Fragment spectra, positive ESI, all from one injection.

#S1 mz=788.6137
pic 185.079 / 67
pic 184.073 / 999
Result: [M+H]+ of PC 36:1, C44H86NO8P (rule-based lipid annotation). Elutes at 5.0 min. CE 20.
Assigned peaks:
- 184.073 = C5H15NO4P+

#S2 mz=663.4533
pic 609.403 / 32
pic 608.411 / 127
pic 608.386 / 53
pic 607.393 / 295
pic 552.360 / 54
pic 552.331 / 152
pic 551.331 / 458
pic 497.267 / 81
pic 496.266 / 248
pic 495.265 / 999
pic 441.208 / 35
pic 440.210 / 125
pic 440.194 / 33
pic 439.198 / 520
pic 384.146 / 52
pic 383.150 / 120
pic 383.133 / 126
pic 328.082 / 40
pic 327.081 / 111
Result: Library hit: Tris(2,4-di-tert-butylphenyl)phosphate; C42H63O4P; [M+H]+; CC(C)(C)c1ccc(OP(=O)(Oc2ccc(C(C)(C)C)cc2C(C)(C)C)Oc2ccc(C(C)(C)C)cc2C(C)(C)C)c(C(C)(C)C)c1. Elutes at 5.0 min. CE 20.
Assigned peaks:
- 609.403 = C38H58O4P+ loss of C4H6
- 607.393 = C38H56O4P+ loss of C4H8
- 551.331 = C34H48O4P+
- 495.265 = C30H40O4P+

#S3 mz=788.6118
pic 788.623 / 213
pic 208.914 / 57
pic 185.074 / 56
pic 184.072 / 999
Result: PC 36:1, C44H86NO8P, [M+H]+; phosphatidylcholine by its class-specific fragments. Elutes at 5.0 min. CE 20.
Assigned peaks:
- 788.623 = precursor
- 184.072 = C5H15NO4P+

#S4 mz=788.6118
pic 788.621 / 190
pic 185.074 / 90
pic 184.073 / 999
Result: Level 3: PC 36:1 | C44H86NO8P | [M+H]+. Elutes at 5.0 min. CE 20.
Assigned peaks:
- 788.621 = precursor
- 184.073 = C5H15NO4P+

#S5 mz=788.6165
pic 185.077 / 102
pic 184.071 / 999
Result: Level 3: PC 36:1 | C44H86NO8P | [M+H]+. Elutes at 5.1 min. CE 20.

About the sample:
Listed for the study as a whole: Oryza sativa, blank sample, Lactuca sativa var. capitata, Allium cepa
Mass spectrometer: Waters Xevo G2 Q-Tof
Sample: growth med: soil (promix and vermiculite); organism: Lactuca sativa var. crispa; tissue: leaf, stem
Project: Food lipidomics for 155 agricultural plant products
